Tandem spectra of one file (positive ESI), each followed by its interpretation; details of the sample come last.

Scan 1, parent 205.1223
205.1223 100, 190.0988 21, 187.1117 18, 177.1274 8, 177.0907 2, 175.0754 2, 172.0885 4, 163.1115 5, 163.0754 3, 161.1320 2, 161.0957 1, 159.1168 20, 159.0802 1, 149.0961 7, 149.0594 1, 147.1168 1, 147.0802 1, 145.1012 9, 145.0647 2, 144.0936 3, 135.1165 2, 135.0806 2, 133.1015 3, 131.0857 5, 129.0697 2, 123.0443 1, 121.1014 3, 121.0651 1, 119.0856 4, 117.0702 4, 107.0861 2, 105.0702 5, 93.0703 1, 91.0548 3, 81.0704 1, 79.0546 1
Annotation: Ion formula C13H17O2+; adduct and structure open. It comes off at 9.1 min.
Peak assignments: 79.0546 = C6H7+; 81.0704 = C6H9+; 91.0548 = C7H7+; 93.0703 = C7H9+; 105.0702 = C8H9+; 107.0861 = C8H11+ (C5H6O2 lost); 117.0702 = C9H9+ (C4H8O2 lost); 119.0856 = C9H11+ (C4H6O2 lost); 121.0651 = C8H9O+ (C5H8O lost); 121.1014 = C9H13+ (C4H4O2 lost); 123.0443 = C7H7O2+ (C6H10 lost); 129.0697 = C10H9+ (C3H8O2 lost); 131.0857 = C10H11+ (C3H6O2 lost); 133.1015 = C10H13+ (C3H4O2 lost); 135.0806 = C9H11O+ (C4H6O lost); 135.1165 = C10H15+ (C3H2O2 lost); 144.0936 = C11H12+•; 145.0647 = C10H9O+ (C3H8O lost); 145.1012 = C11H13+ (C2H4O2 lost); 147.0802 = C10H11O+ (C3H6O lost); 147.1168 = C11H15+ (C2H2O2 lost); 149.0594 = C9H9O2+ (C4H8 lost); 149.0961 = C10H13O+ (C3H4O lost); 159.0802 = C11H11O+ (C2H6O lost); 159.1168 = C12H15+ (CH2O2 lost); 161.0957 = C11H13O+ (C2H4O lost); 161.1320 = C12H17+ (CO2 lost); 163.0754 = C10H11O2+ (C3H6 lost); 163.1115 = C11H15O+ (C2H2O lost); 172.0885 = C12H12O+•; 175.0754 = C11H11O2+ (C2H6 lost); 177.0907 = C11H13O2+ (C2H4 lost); 177.1274 = C12H17O+ (CO lost); 187.1117 = C13H15O+ (H2O lost); 190.0988 = C12H14O2+•; 205.1223 = C13H17O2+ (precursor)

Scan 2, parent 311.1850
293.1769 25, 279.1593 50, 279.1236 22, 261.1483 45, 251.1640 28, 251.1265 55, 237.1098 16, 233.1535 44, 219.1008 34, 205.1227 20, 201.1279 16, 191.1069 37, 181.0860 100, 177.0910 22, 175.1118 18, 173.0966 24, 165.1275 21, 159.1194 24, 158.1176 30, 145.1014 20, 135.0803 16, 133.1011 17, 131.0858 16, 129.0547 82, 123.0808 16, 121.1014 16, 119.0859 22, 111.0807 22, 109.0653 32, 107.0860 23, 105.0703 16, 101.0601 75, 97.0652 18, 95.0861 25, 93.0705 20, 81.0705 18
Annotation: Ion formula C17H27O5+; adduct and structure open. It comes off at 8.9 min.
Peak assignments: 81.0705 = C6H9+; 93.0705 = C7H9+; 95.0861 = C7H11+; 97.0652 = C6H9O+; 101.0601 = C5H9O2+; 105.0703 = C8H9+; 107.0860 = C8H11+; 109.0653 = C7H9O+; 111.0807 = C7H11O+; 119.0859 = C9H11+; 121.1014 = C9H13+; 123.0808 = C8H11O+; 129.0547 = C6H9O3+; 131.0858 = C10H11+; 133.1011 = C10H13+; 135.0803 = C9H11O+; 145.1014 = C11H13+; 165.1275 = C11H17O+; 175.1118 = C12H15O+; 177.0910 = C11H13O2+; 181.0860 = C10H13O3+; 191.1069 = C12H15O2+; 201.1279 = C14H17O+; 205.1227 = C13H17O2+; 233.1535 = C15H21O2+ (C2H6O3 lost); 251.1640 = C15H23O3+ (C2H4O2 lost); 261.1483 = C16H21O3+ (CH6O2 lost); 279.1593 = C16H23O4+ (CH4O lost)

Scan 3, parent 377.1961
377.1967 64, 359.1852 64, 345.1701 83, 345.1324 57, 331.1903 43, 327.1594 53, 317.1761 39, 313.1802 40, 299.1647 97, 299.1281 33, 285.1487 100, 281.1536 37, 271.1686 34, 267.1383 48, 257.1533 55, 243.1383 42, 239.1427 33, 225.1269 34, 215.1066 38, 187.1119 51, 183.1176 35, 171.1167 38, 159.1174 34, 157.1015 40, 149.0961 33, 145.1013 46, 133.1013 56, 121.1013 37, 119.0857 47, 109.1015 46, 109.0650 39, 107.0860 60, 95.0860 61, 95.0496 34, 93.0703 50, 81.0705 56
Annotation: Ion formula C21H29O6+; adduct and structure open. It comes off at 9.3 min.
Peak assignments: 81.0705 = C6H9+; 93.0703 = C7H9+; 95.0496 = C6H7O+; 95.0860 = C7H11+; 107.0860 = C8H11+; 109.0650 = C7H9O+; 109.1015 = C8H13+; 119.0857 = C9H11+; 121.1013 = C9H13+; 133.1013 = C10H13+; 145.1013 = C11H13+; 149.0961 = C10H13O+; 157.1015 = C12H13+; 159.1174 = C12H15+; 171.1167 = C13H15+; 183.1176 = C14H15+; 187.1119 = C13H15O+; 215.1066 = C14H15O2+; 243.1383 = C16H19O2+; 267.1383 = C18H19O2+; 281.1536 = C19H21O2+ (C2H8O4 lost); 285.1487 = C18H21O3+ (C3H8O3 lost); 299.1281 = C18H19O4+ (C3H10O2 lost); 299.1647 = C19H23O3+ (C2H6O3 lost); 313.1802 = C20H25O3+ (CH2O2 + H2O lost); 317.1761 = C19H25O4+ (C2H4O2 lost); 327.1594 = C20H23O4+ (CH6O2 lost); 331.1903 = C20H27O4+ (CH2O2 lost); 345.1701 = C20H25O5+ (CH4O lost); 359.1852 = C21H27O5+ (H2O lost); 377.1967 = C21H29O6+ (precursor)

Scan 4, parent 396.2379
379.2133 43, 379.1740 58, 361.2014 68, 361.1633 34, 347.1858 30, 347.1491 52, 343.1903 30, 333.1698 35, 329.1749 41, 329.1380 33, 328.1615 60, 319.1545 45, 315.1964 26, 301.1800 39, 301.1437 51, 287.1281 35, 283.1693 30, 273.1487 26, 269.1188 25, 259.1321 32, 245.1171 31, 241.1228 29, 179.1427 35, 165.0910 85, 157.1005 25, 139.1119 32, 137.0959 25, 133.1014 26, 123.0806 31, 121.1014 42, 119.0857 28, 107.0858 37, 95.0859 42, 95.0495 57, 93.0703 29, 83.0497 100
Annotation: Likely formula C21H30O6 ([M+NH4]+, ion C21H34NO6+). It comes off at 8.7 min.
Peak assignments: 83.0497 = C5H7O+; 93.0703 = C7H9+; 95.0495 = C6H7O+; 95.0859 = C7H11+; 107.0858 = C8H11+; 119.0857 = C9H11+; 121.1014 = C9H13+; 123.0806 = C8H11O+; 133.1014 = C10H13+; 137.0959 = C9H13O+; 139.1119 = C9H15O+; 165.0910 = C10H13O2+; 179.1427 = C12H19O+; 283.1693 = C19H23O2+; 301.1437 = C18H21O4+ (C3H13NO2 lost); 301.1800 = C19H25O3+ (C2H9NO3 lost); 315.1964 = C20H27O3+ (CH7NO3 lost); 319.1545 = C18H23O5+ (C3H11NO lost); 329.1749 = C20H25O4+ (CH9NO2 lost); 333.1698 = C19H25O5+ (C2H9NO lost); 343.1903 = C21H27O4+ (2 H2O + NH3 lost); 347.1858 = C20H27O5+ (CH7NO lost); 361.2014 = C21H29O5+ (H2O + NH3 lost); 379.2133 = C21H31O6+ (NH3 lost)

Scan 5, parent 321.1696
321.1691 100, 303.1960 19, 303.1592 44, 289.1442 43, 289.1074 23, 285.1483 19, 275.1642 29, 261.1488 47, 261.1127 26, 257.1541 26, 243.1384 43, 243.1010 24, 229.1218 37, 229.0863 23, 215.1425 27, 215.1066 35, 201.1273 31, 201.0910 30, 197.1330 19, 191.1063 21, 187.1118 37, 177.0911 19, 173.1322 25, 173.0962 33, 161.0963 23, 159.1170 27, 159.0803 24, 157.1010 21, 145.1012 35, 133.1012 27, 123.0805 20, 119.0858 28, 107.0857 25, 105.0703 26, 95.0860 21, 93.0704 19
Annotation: Likely formula C18H24O5 ([M+H]+, ion C18H25O5+). It comes off at 8.7 min.
Peak assignments: 93.0704 = C7H9+; 95.0860 = C7H11+; 105.0703 = C8H9+; 107.0857 = C8H11+; 119.0858 = C9H11+; 123.0805 = C8H11O+; 133.1012 = C10H13+; 145.1012 = C11H13+; 157.1010 = C12H13+; 159.0803 = C11H11O+; 159.1170 = C12H15+; 161.0963 = C11H13O+; 173.0962 = C12H13O+; 173.1322 = C13H17+; 177.0911 = C11H13O2+; 187.1118 = C13H15O+; 191.1063 = C12H15O2+; 197.1330 = C15H17+; 201.0910 = C13H13O2+; 201.1273 = C14H17O+; 215.1066 = C14H15O2+; 243.1384 = C16H19O2+ (C2H6O3 lost); 257.1541 = C17H21O2+ (CH2O2 + H2O lost); 261.1127 = C15H17O4+ (C3H8O lost); 261.1488 = C16H21O3+ (C2H4O2 lost); 275.1642 = C17H23O3+ (CH2O2 lost); 289.1442 = C17H21O4+ (CH4O lost); 303.1592 = C18H23O4+ (H2O lost); 321.1691 = C18H25O5+ (precursor)

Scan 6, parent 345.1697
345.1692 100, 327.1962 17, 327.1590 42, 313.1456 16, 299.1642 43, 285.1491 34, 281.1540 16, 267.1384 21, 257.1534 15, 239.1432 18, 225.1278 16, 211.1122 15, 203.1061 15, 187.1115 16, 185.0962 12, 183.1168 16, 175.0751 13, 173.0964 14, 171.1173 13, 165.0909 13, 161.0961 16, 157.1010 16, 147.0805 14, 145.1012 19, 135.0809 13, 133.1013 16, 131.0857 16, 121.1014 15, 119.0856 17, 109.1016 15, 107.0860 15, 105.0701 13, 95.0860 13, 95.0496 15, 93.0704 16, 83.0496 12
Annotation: Ion formula C20H25O5+; adduct and structure open. It comes off at 8.7 min.
Peak assignments: 83.0496 = C5H7O+; 93.0704 = C7H9+; 95.0496 = C6H7O+; 95.0860 = C7H11+; 105.0701 = C8H9+; 107.0860 = C8H11+; 109.1016 = C8H13+; 119.0856 = C9H11+; 121.1014 = C9H13+; 131.0857 = C10H11+; 133.1013 = C10H13+; 135.0809 = C9H11O+; 145.1012 = C11H13+; 147.0805 = C10H11O+; 157.1010 = C12H13+; 161.0961 = C11H13O+; 165.0909 = C10H13O2+; 171.1173 = C13H15+; 173.0964 = C12H13O+; 175.0751 = C11H11O2+; 183.1168 = C14H15+; 185.0962 = C13H13O+; 187.1115 = C13H15O+; 211.1122 = C15H15O+; 225.1278 = C16H17O+; 239.1432 = C17H19O+; 257.1534 = C17H21O2+ (C3H4O3 lost); 267.1384 = C18H19O2+ (C2H6O3 lost); 281.1540 = C19H21O2+ (CH2O2 + H2O lost); 285.1491 = C18H21O3+ (C2H4O2 lost); 299.1642 = C19H23O3+ (CH2O2 lost); 327.1590 = C20H23O4+ (H2O lost); 345.1692 = C20H25O5+ (precursor)

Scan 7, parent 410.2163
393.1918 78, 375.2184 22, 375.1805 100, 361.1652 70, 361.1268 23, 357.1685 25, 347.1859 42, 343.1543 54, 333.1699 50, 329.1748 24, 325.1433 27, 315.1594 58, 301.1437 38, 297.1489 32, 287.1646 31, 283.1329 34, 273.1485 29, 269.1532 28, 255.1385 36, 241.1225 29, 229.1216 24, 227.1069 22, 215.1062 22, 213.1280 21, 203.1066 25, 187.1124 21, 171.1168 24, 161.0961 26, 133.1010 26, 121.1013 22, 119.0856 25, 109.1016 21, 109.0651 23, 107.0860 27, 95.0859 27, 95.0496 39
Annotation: Likely formula C21H28O7 ([M+NH4]+, ion C21H32NO7+). It comes off at 8.7 min.
Peak assignments: 95.0496 = C6H7O+; 95.0859 = C7H11+; 107.0860 = C8H11+; 109.0651 = C7H9O+; 109.1016 = C8H13+; 119.0856 = C9H11+; 121.1013 = C9H13+; 133.1010 = C10H13+; 161.0961 = C11H13O+; 171.1168 = C13H15+; 187.1124 = C13H15O+; 203.1066 = C13H15O2+; 213.1280 = C15H17O+; 273.1485 = C17H21O3+; 283.1329 = C18H19O3+; 287.1646 = C18H23O3+; 297.1489 = C19H21O3+; 301.1437 = C18H21O4+; 315.1594 = C19H23O4+ (C2H9NO3 lost); 325.1433 = C20H21O4+ (CH11NO3 lost); 329.1748 = C20H25O4+ (CH7NO3 lost); 333.1699 = C19H25O5+ (C2H7NO2 lost); 343.1543 = C20H23O5+ (CH9NO2 lost); 347.1859 = C20H27O5+ (CH5NO2 lost); 361.1652 = C20H25O6+ (CH7NO lost); 375.1805 = C21H27O6+ (H2O + NH3 lost); 393.1918 = C21H29O7+ (NH3 lost)

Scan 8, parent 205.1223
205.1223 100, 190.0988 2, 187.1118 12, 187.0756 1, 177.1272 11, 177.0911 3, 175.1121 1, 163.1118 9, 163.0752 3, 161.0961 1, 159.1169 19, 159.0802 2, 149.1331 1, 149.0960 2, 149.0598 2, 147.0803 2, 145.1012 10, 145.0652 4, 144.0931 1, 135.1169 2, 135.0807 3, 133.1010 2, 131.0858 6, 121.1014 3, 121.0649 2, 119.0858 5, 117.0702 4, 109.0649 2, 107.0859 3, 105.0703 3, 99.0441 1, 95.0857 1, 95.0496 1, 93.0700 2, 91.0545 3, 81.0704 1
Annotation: Ion formula C13H17O2+; adduct and structure open. It comes off at 9.4 min.
Peak assignments: 81.0704 = C6H9+; 91.0545 = C7H7+; 93.0700 = C7H9+; 95.0496 = C6H7O+; 95.0857 = C7H11+; 99.0441 = C5H7O2+; 105.0703 = C8H9+; 107.0859 = C8H11+ (C5H6O2 lost); 109.0649 = C7H9O+ (C6H8O lost); 117.0702 = C9H9+ (C4H8O2 lost); 119.0858 = C9H11+ (C4H6O2 lost); 121.0649 = C8H9O+ (C5H8O lost); 121.1014 = C9H13+ (C4H4O2 lost); 131.0858 = C10H11+ (C3H6O2 lost); 133.1010 = C10H13+ (C3H4O2 lost); 135.0807 = C9H11O+ (C4H6O lost); 135.1169 = C10H15+ (C3H2O2 lost); 145.0652 = C10H9O+ (C3H8O lost); 145.1012 = C11H13+ (C2H4O2 lost); 147.0803 = C10H11O+ (C3H6O lost); 149.0598 = C9H9O2+ (C4H8 lost); 149.0960 = C10H13O+ (C3H4O lost); 149.1331 = C11H17+ (C2O2 lost); 159.0802 = C11H11O+ (C2H6O lost); 159.1169 = C12H15+ (CH2O2 lost); 161.0961 = C11H13O+ (C2H4O lost); 163.0752 = C10H11O2+ (C3H6 lost); 163.1118 = C11H15O+ (C2H2O lost); 175.1121 = C12H15O+ (CH2O lost); 177.0911 = C11H13O2+ (C2H4 lost); 177.1272 = C12H17O+ (CO lost); 187.1118 = C13H15O+ (H2O lost); 205.1223 = C13H17O2+ (precursor)

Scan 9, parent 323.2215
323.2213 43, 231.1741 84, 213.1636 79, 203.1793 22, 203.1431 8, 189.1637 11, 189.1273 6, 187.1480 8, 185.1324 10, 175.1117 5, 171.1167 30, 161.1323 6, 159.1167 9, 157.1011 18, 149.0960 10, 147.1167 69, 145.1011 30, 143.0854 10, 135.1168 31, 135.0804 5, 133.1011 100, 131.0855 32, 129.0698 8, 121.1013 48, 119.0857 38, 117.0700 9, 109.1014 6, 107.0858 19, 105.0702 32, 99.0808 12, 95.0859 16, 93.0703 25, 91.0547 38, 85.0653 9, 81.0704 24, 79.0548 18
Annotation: Ion formula C19H31O4+; adduct and structure open. It comes off at 9.3 min.
Peak assignments: 79.0548 = C6H7+; 81.0704 = C6H9+; 85.0653 = C5H9O+; 91.0547 = C7H7+; 93.0703 = C7H9+; 95.0859 = C7H11+; 99.0808 = C6H11O+; 105.0702 = C8H9+; 107.0858 = C8H11+; 109.1014 = C8H13+; 117.0700 = C9H9+; 119.0857 = C9H11+; 121.1013 = C9H13+; 129.0698 = C10H9+; 131.0855 = C10H11+; 133.1011 = C10H13+; 135.0804 = C9H11O+; 135.1168 = C10H15+; 143.0854 = C11H11+; 145.1011 = C11H13+; 147.1167 = C11H15+; 149.0960 = C10H13O+; 157.1011 = C12H13+; 159.1167 = C12H15+; 161.1323 = C12H17+; 171.1167 = C13H15+; 175.1117 = C12H15O+; 187.1480 = C14H19+; 189.1273 = C13H17O+; 189.1637 = C14H21+; 203.1431 = C14H19O+; 203.1793 = C15H23+; 213.1636 = C16H21+; 231.1741 = C16H23O+ (C3H8O3 lost); 323.2213 = C19H31O4+ (precursor)

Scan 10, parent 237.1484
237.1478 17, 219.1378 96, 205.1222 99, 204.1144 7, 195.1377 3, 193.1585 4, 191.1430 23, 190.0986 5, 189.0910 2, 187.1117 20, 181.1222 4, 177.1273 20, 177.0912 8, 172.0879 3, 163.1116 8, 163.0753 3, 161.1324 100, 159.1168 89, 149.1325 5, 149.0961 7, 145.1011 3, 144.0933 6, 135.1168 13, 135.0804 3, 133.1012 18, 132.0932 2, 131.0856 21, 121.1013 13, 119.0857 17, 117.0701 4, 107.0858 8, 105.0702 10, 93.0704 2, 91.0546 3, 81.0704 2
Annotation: Likely formula C14H20O3 ([M+H]+, ion C14H21O3+). It comes off at 9.5 min.
Peak assignments: 105.0702 = C8H9+; 107.0858 = C8H11+; 117.0701 = C9H9+; 119.0857 = C9H11+; 121.1013 = C9H13+; 131.0856 = C10H11+; 133.1012 = C10H13+; 135.1168 = C10H15+; 149.0961 = C10H13O+ (C4H8O2 lost); 149.1325 = C11H17+ (C3H4O3 lost); 159.1168 = C12H15+ (C2H6O3 lost); 161.1324 = C12H17+ (C2H4O3 lost); 163.1116 = C11H15O+ (C3H6O2 lost); 177.0912 = C11H13O2+ (C3H8O lost); 177.1273 = C12H17O+ (C2H4O2 lost); 181.1222 = C11H17O2+ (C3H4O lost); 187.1117 = C13H15O+ (CH6O2 lost); 191.1430 = C13H19O+ (CH2O2 lost); 205.1222 = C13H17O2+ (CH4O lost); 219.1378 = C14H19O2+ (H2O lost); 237.1478 = C14H21O3+ (precursor)

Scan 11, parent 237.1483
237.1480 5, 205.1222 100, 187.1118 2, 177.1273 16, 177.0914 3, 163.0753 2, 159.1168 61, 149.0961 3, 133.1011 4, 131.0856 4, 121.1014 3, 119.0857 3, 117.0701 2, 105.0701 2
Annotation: Likely formula C14H20O3 ([M+H]+, ion C14H21O3+). It comes off at 8.7 min.
Peak assignments: 131.0856 = C10H11+; 159.1168 = C12H15+ (C2H6O3 lost); 177.1273 = C12H17O+ (C2H4O2 lost); 205.1222 = C13H17O2+ (CH4O lost); 237.1480 = C14H21O3+ (precursor)

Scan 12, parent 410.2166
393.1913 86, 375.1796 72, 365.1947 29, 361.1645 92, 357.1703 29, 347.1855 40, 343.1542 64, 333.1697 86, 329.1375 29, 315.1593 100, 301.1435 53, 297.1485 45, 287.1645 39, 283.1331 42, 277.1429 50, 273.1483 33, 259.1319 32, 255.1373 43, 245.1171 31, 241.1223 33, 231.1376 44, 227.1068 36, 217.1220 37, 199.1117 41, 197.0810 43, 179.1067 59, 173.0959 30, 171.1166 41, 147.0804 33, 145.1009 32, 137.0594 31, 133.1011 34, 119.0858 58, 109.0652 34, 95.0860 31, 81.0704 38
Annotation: Likely formula C21H28O7 ([M+NH4]+, ion C21H32NO7+). It comes off at 9.0 min.
Peak assignments: 81.0704 = C6H9+; 95.0860 = C7H11+; 109.0652 = C7H9O+; 119.0858 = C9H11+; 133.1011 = C10H13+; 137.0594 = C8H9O2+; 145.1009 = C11H13+; 147.0804 = C10H11O+; 171.1166 = C13H15+; 173.0959 = C12H13O+; 179.1067 = C11H15O2+; 197.0810 = C10H13O4+; 199.1117 = C14H15O+; 217.1220 = C14H17O2+; 245.1171 = C15H17O3+; 273.1483 = C17H21O3+; 283.1331 = C18H19O3+; 287.1645 = C18H23O3+; 297.1485 = C19H21O3+; 301.1435 = C18H21O4+; 315.1593 = C19H23O4+ (C2H9NO3 lost); 333.1697 = C19H25O5+ (C2H7NO2 lost); 343.1542 = C20H23O5+ (CH9NO2 lost); 347.1855 = C20H27O5+ (CH5NO2 lost); 357.1703 = C21H25O5+ (2 H2O + NH3 lost); 361.1645 = C20H25O6+ (CH7NO lost); 393.1913 = C21H29O7+ (NH3 lost)

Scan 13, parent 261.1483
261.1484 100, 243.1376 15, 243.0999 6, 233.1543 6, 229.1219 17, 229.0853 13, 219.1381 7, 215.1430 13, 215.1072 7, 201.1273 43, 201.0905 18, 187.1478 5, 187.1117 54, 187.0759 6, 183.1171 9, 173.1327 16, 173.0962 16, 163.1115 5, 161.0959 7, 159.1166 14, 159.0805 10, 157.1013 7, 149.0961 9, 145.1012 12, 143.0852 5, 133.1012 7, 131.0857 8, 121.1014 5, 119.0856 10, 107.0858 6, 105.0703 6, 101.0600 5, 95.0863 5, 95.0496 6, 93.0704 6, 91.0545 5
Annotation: Ion formula C16H21O3+; adduct and structure open. It comes off at 8.8 min.
Peak assignments: 91.0545 = C7H7+; 93.0704 = C7H9+; 95.0496 = C6H7O+; 95.0863 = C7H11+; 101.0600 = C5H9O2+; 105.0703 = C8H9+; 107.0858 = C8H11+; 119.0856 = C9H11+; 121.1014 = C9H13+; 131.0857 = C10H11+; 133.1012 = C10H13+; 143.0852 = C11H11+; 145.1012 = C11H13+; 149.0961 = C10H13O+; 157.1013 = C12H13+; 159.0805 = C11H11O+; 159.1166 = C12H15+; 161.0959 = C11H13O+; 163.1115 = C11H15O+ (C5H6O2 lost); 173.0962 = C12H13O+ (C4H8O2 lost); 173.1327 = C13H17+ (C3H4O3 lost); 183.1171 = C14H15+ (C2H6O3 lost); 187.0759 = C12H11O2+ (C4H10O lost); 187.1117 = C13H15O+ (C3H6O2 lost); 187.1478 = C14H19+ (C2H2O3 lost); 201.1273 = C14H17O+ (C2H4O2 lost); 215.1072 = C14H15O2+ (C2H6O lost); 215.1430 = C15H19O+ (CH2O2 lost); 219.1381 = C14H19O2+ (C2H2O lost); 233.1543 = C15H21O2+ (CO lost); 243.1376 = C16H19O2+ (H2O lost); 261.1484 = C16H21O3+ (precursor)

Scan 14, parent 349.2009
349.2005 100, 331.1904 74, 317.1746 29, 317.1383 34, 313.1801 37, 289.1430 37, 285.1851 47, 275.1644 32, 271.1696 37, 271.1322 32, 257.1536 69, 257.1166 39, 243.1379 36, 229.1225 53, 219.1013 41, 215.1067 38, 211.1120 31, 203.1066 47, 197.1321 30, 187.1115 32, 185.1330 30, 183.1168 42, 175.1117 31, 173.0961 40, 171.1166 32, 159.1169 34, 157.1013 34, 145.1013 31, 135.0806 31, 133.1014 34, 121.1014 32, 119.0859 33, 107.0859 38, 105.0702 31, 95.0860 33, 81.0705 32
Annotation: Ion formula C20H29O5+; adduct and structure open. It comes off at 8.9 min.
Peak assignments: 81.0705 = C6H9+; 95.0860 = C7H11+; 105.0702 = C8H9+; 107.0859 = C8H11+; 119.0859 = C9H11+; 121.1014 = C9H13+; 133.1014 = C10H13+; 135.0806 = C9H11O+; 145.1013 = C11H13+; 157.1013 = C12H13+; 159.1169 = C12H15+; 171.1166 = C13H15+; 173.0961 = C12H13O+; 175.1117 = C12H15O+; 183.1168 = C14H15+; 185.1330 = C14H17+; 187.1115 = C13H15O+; 197.1321 = C15H17+; 203.1066 = C13H15O2+; 215.1067 = C14H15O2+; 219.1013 = C13H15O3+; 229.1225 = C15H17O2+; 243.1379 = C16H19O2+; 257.1536 = C17H21O2+ (C3H8O3 lost); 271.1696 = C18H23O2+ (C2H6O3 lost); 275.1644 = C17H23O3+ (C3H6O2 lost); 285.1851 = C19H25O2+ (CH2O2 + H2O lost); 313.1801 = C20H25O3+ (2 H2O lost); 317.1746 = C19H25O4+ (CH4O lost); 331.1904 = C20H27O4+ (H2O lost); 349.2005 = C20H29O5+ (precursor)

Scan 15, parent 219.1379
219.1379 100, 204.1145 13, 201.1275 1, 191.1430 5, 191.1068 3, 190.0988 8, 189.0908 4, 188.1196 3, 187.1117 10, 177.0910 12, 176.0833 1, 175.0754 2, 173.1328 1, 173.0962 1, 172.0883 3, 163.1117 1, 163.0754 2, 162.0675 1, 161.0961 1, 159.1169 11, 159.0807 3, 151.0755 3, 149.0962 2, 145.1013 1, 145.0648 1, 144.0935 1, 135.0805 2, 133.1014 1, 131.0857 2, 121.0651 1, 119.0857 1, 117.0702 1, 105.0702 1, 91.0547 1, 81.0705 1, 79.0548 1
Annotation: Ion formula C14H19O2+; adduct and structure open. It comes off at 9.5 min.
Peak assignments: 79.0548 = C6H7+; 81.0705 = C6H9+; 91.0547 = C7H7+; 105.0702 = C8H9+; 117.0702 = C9H9+; 119.0857 = C9H11+; 121.0651 = C8H9O+ (C6H10O lost); 131.0857 = C10H11+ (C4H8O2 lost); 133.1014 = C10H13+ (C4H6O2 lost); 135.0805 = C9H11O+ (C5H8O lost); 145.0648 = C10H9O+ (C4H10O lost); 145.1013 = C11H13+ (C3H6O2 lost); 149.0962 = C10H13O+ (C4H6O lost); 151.0755 = C9H11O2+ (C5H8 lost); 159.0807 = C11H11O+ (C3H8O lost); 159.1169 = C12H15+ (C2H4O2 lost); 161.0961 = C11H13O+ (C3H6O lost); 163.0754 = C10H11O2+ (C4H8 lost); 163.1117 = C11H15O+ (C3H4O lost); 172.0883 = C12H12O+•; 173.0962 = C12H13O+ (C2H6O lost); 173.1328 = C13H17+ (CH2O2 lost); 175.0754 = C11H11O2+ (C3H8 lost); 177.0910 = C11H13O2+ (C3H6 lost); 187.1117 = C13H15O+ (CH4O lost); 188.1196 = C13H16O+•; 189.0908 = C12H13O2+ (C2H6 lost); 190.0988 = C12H14O2+•; 191.1068 = C12H15O2+ (C2H4 lost); 191.1430 = C13H19O+ (CO lost); 201.1275 = C14H17O+ (H2O lost); 204.1145 = C13H16O2+•; 219.1379 = C14H19O2+ (precursor)

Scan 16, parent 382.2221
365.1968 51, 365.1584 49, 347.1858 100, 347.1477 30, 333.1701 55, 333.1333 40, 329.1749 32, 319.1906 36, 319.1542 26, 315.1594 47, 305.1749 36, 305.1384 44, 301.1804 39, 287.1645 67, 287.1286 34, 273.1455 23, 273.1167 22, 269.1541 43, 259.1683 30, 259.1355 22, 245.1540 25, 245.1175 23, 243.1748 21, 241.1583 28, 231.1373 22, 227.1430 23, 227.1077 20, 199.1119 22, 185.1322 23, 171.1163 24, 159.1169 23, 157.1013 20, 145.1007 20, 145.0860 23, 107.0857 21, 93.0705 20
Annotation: Likely formula C20H28O6 ([M+NH4]+, ion C20H32NO6+). It comes off at 8.6 min.
Peak assignments: 93.0705 = C7H9+; 107.0857 = C8H11+; 145.0860 = C7H13O3+; 145.1007 = C11H13+; 157.1013 = C12H13+; 159.1169 = C12H15+; 171.1163 = C13H15+; 185.1322 = C14H17+; 199.1119 = C14H15O+; 243.1748 = C17H23O+; 245.1540 = C16H21O2+; 269.1541 = C18H21O2+; 287.1286 = C17H19O4+ (C3H13NO2 lost); 287.1645 = C18H23O3+ (C2H9NO3 lost); 301.1804 = C19H25O3+ (CH7NO3 lost); 305.1384 = C17H21O5+ (C3H11NO lost); 305.1749 = C18H25O4+ (C2H7NO2 lost); 315.1594 = C19H23O4+ (CH9NO2 lost); 319.1542 = C18H23O5+ (C2H9NO lost); 319.1906 = C19H27O4+ (CH5NO2 lost); 329.1749 = C20H25O4+ (2 H2O + NH3 lost); 333.1701 = C19H25O5+ (CH7NO lost); 347.1858 = C20H27O5+ (H2O + NH3 lost); 365.1968 = C20H29O6+ (NH3 lost)

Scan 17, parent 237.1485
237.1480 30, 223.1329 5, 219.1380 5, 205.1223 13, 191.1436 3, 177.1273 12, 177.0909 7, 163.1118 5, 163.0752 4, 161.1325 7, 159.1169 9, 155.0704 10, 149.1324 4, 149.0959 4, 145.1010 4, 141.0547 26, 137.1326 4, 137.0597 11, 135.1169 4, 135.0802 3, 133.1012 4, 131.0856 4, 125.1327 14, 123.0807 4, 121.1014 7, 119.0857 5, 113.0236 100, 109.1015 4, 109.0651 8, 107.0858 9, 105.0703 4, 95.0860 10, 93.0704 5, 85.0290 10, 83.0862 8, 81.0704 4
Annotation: Ion formula C14H21O3+; adduct and structure open. It comes off at 9.3 min.
Peak assignments: 83.0862 = C6H11+; 85.0290 = C4H5O2+; 93.0704 = C7H9+; 95.0860 = C7H11+; 105.0703 = C8H9+; 107.0858 = C8H11+; 109.0651 = C7H9O+; 109.1015 = C8H13+; 113.0236 = C5H5O3+; 119.0857 = C9H11+; 121.1014 = C9H13+; 123.0807 = C8H11O+; 125.1327 = C9H17+; 137.0597 = C8H9O2+; 141.0547 = C7H9O3+ (C7H12 lost); 145.1010 = C11H13+ (C3H8O3 lost); 149.1324 = C11H17+ (C3H4O3 lost); 155.0704 = C8H11O3+ (C6H10 lost); 159.1169 = C12H15+ (C2H6O3 lost); 161.1325 = C12H17+ (C2H4O3 lost); 163.1118 = C11H15O+ (C3H6O2 lost); 177.0909 = C11H13O2+ (C3H8O lost); 177.1273 = C12H17O+ (C2H4O2 lost); 205.1223 = C13H17O2+ (CH4O lost); 219.1380 = C14H19O2+ (H2O lost); 223.1329 = C13H19O3+ (CH2 lost); 237.1480 = C14H21O3+ (precursor)

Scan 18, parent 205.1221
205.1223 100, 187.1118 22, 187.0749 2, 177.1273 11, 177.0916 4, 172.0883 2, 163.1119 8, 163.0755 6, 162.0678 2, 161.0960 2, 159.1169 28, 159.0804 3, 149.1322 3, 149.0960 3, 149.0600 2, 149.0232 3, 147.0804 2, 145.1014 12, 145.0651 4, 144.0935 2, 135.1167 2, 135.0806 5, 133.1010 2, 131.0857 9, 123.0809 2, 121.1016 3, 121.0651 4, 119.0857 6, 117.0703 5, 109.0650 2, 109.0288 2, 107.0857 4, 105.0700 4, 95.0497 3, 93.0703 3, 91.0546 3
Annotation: Ion formula C13H17O2+; adduct and structure open. It comes off at 9.2 min.
Peak assignments: 91.0546 = C7H7+; 93.0703 = C7H9+; 95.0497 = C6H7O+; 105.0700 = C8H9+; 107.0857 = C8H11+ (C5H6O2 lost); 109.0288 = C6H5O2+ (C7H12 lost); 109.0650 = C7H9O+ (C6H8O lost); 117.0703 = C9H9+ (C4H8O2 lost); 119.0857 = C9H11+ (C4H6O2 lost); 121.0651 = C8H9O+ (C5H8O lost); 121.1016 = C9H13+ (C4H4O2 lost); 123.0809 = C8H11O+ (C5H6O lost); 131.0857 = C10H11+ (C3H6O2 lost); 133.1010 = C10H13+ (C3H4O2 lost); 135.0806 = C9H11O+ (C4H6O lost); 135.1167 = C10H15+ (C3H2O2 lost); 145.0651 = C10H9O+ (C3H8O lost); 145.1014 = C11H13+ (C2H4O2 lost); 147.0804 = C10H11O+ (C3H6O lost); 149.0600 = C9H9O2+ (C4H8 lost); 149.0960 = C10H13O+ (C3H4O lost); 149.1322 = C11H17+ (C2O2 lost); 159.0804 = C11H11O+ (C2H6O lost); 159.1169 = C12H15+ (CH2O2 lost); 161.0960 = C11H13O+ (C2H4O lost); 163.0755 = C10H11O2+ (C3H6 lost); 163.1119 = C11H15O+ (C2H2O lost); 177.0916 = C11H13O2+ (C2H4 lost); 177.1273 = C12H17O+ (CO lost); 187.1118 = C13H15O+ (H2O lost); 205.1223 = C13H17O2+ (precursor)

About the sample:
Source given for the study: environmental samples
Acquired on: Q Exactive
Preparation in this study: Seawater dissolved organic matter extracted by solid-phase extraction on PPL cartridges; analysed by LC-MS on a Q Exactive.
This injection: extract: solid-phase extraction, PPL cartridge; setting: California Current Ecosystem, open ocean; material: seawater dissolved organic matter
Dataset: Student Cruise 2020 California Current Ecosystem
Keywords: DOM, Ocean, CCE
Repository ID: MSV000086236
